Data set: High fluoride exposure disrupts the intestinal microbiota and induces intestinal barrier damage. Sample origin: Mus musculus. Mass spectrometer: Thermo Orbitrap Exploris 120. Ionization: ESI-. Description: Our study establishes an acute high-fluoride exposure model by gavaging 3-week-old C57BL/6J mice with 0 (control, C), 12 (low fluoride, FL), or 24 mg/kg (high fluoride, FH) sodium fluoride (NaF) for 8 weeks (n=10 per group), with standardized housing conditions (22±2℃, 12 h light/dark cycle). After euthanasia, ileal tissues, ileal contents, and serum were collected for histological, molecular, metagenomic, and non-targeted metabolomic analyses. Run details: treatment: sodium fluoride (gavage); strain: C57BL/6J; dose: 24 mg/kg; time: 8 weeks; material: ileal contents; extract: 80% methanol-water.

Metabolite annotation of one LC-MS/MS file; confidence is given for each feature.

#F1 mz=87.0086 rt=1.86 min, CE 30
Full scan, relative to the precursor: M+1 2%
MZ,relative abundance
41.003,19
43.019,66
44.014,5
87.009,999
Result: The ion is C3H3O3-. Estimated probability 1.00.
Annotated peaks: 41.003 = C2HO- | 43.019 = C2H3O- | 87.009 = C3H3O3- (precursor)

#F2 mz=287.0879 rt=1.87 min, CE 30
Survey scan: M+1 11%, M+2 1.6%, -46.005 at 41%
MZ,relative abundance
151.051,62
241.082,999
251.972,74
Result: The ion is C11H15N2O7-. Estimated probability 1.00.
Annotated peaks: 151.051 = C7H7N2O2- | 241.082 = C10H13N2O5-

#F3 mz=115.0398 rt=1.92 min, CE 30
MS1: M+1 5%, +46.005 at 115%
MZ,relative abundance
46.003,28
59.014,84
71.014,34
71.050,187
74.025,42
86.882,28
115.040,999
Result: Likely formula C5H8O3 ([M-H]-, ion C5H7O3-). Estimated probability 0.96.
Ranked candidates for C5H8O3 [M-H]-: 34% 5-oxopentanoate, O=CCCCC(=O)O | 66% none of these
Annotated peaks: 59.014 = C2H3O2- | 71.014 = C3H3O2- | 71.050 = C4H7O- | 115.040 = C5H7O3- (precursor)

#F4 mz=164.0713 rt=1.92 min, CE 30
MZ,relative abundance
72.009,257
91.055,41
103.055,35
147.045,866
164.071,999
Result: The ion is C9H10NO2-. Likely class: Carboxylic acids and derivatives. May be an in-source fragment. Estimated probability 1.00.
Annotated peaks: 72.009 = C2H2NO2- | 91.055 = C7H7- | 147.045 = C9H7O2- | 164.071 = C9H10NO2- (precursor)

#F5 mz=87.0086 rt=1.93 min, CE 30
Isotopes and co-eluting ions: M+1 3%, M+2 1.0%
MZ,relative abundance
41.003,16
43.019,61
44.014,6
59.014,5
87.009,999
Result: The ion is C3H3O3-. Estimated probability 1.00.
Annotated peaks: 41.003 = C2HO- | 43.019 = C2H3O- | 59.014 = C2H3O2- | 87.009 = C3H3O3- (precursor)

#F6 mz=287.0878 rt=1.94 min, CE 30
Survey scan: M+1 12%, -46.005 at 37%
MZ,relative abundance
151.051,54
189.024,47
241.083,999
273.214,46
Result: The ion is C11H15N2O7-. Likely class: Pyrimidine nucleosides. Estimated probability 1.00.
Annotated peaks: 151.051 = C7H7N2O2- | 241.083 = C10H13N2O5-

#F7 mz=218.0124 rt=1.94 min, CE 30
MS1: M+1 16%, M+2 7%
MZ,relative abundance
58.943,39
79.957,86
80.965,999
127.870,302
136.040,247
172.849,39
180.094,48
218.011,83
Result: The ion is C7H8NO5S-. Estimated probability 0.99.
Annotated peaks: 80.965 = HO3S- | 136.040 = C7H6NO2- | 218.011 = C7H8NO5S- (precursor)

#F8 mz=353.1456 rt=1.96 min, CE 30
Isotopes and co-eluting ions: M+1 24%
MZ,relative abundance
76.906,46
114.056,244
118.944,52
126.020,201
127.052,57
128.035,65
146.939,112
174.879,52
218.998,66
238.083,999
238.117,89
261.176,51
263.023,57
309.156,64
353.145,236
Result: The ion is C15H21N4O6-. Estimated probability 0.99.
Annotated peaks: 114.056 = C5H8NO2- | 126.020 = C5H4NO3- | 127.052 = C5H7N2O2- | 128.035 = C5H6NO3- | 238.083 = C10H12N3O4- | 309.156 = C14H21N4O4- | 353.145 = C15H21N4O6- (precursor)

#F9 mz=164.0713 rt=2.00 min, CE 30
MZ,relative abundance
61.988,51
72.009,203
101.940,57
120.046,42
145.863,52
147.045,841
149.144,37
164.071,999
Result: Likely formula C9H11NO2 ([M-H]-, ion C9H10NO2-). Estimated probability 0.92.
Ranked candidates for C9H11NO2 [M-H]-: 13% Phenylalanine, NC(Cc1ccccc1)C(=O)O | 87% none of these
Annotated peaks: 72.009 = C2H2NO2- | 120.046 = C7H6NO- | 147.045 = C9H7O2- | 164.071 = C9H10NO2- (precursor)

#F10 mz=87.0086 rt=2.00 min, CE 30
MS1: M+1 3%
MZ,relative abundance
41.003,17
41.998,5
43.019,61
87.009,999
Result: The ion is C3H3O3-. Estimated probability 1.00.
Annotated peaks: 41.003 = C2HO- | 43.019 = C2H3O- | 87.009 = C3H3O3- (precursor)

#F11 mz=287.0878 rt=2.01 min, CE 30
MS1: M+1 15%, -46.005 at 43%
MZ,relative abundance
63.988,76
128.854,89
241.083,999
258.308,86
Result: The ion is C11H15N2O7-. Estimated probability 0.92.
Annotated peaks: 241.083 = C10H13N2O5-

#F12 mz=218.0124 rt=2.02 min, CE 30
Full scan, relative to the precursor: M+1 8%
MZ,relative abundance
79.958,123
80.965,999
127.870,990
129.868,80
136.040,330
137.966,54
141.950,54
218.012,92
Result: The ion is C7H8NO5S-. Estimated probability 0.99.
Annotated peaks: 80.965 = HO3S- | 136.040 = C7H6NO2- | 218.012 = C7H8NO5S- (precursor)

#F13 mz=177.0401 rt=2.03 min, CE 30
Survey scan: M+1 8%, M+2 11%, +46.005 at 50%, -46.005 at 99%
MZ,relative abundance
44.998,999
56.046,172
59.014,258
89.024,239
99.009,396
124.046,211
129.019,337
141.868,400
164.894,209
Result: The ion is C6H9O6-. Estimated probability 1.00.
Annotated peaks: 44.998 = CHO2- | 59.014 = C2H3O2- | 89.024 = C3H5O3- | 99.009 = C4H3O3- | 129.019 = C5H5O4-

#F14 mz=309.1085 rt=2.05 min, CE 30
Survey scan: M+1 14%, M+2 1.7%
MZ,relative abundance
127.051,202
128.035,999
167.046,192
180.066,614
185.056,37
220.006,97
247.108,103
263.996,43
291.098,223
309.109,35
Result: [M-H]- of Glutamyltyrosine (C14H18N2O6); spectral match. Oc1ccc(CC(NC(=O)CCC(N)C(=O)O)C(=O)O)cc1.
Annotated peaks: 127.051 = C5H7N2O2- | 128.035 = C5H6NO3- from *C(=O)CCC(N)C(=O)O | 167.046 = C7H7N2O3- | 180.066 = C9H10NO3- from *NC(Cc1ccc(O)cc1)C(=O)O | 185.056 = C7H9N2O4- | 247.108 = C13H15N2O3- | 291.098 = C14H15N2O5- | 309.109 = C14H17N2O6- (precursor)

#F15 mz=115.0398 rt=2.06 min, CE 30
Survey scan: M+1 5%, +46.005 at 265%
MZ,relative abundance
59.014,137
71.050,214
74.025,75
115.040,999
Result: Likely formula C5H8O3 ([M-H]-, ion C5H7O3-). Estimated probability 0.99.
Ranked candidates for C5H8O3 [M-H]-: 22% 5-oxopentanoate, O=CCCCC(=O)O | 9% 3-hydroxypent-3-enoic acid, CC=C(O)CC(=O)O | 3% 4-hydroxypent-2-enoic acid, CC(O)C=CC(=O)O | 66% none of these
Annotated peaks: 59.014 = C2H3O2- | 71.050 = C4H7O- | 115.040 = C5H7O3- (precursor)

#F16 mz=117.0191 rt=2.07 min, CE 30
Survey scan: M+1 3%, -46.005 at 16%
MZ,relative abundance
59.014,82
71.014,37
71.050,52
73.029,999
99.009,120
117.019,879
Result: The ion is C4H5O4-. Estimated probability 1.00.
Annotated peaks: 59.014 = C2H3O2- | 73.029 = C3H5O2- | 99.009 = C4H3O3- | 117.019 = C4H5O4- (precursor)

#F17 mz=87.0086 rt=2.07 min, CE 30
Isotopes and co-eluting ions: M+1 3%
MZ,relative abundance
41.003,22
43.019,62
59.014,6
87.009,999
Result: The ion is C3H3O3-. Estimated probability 1.00.
Annotated peaks: 41.003 = C2HO- | 43.019 = C2H3O- | 59.014 = C2H3O2- | 87.009 = C3H3O3- (precursor)

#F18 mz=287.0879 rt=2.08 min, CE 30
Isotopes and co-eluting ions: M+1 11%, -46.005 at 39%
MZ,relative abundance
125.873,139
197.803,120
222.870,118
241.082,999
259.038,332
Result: The ion is C11H15N2O7-. Estimated probability 0.92.
Annotated peaks: 241.082 = C10H13N2O5-
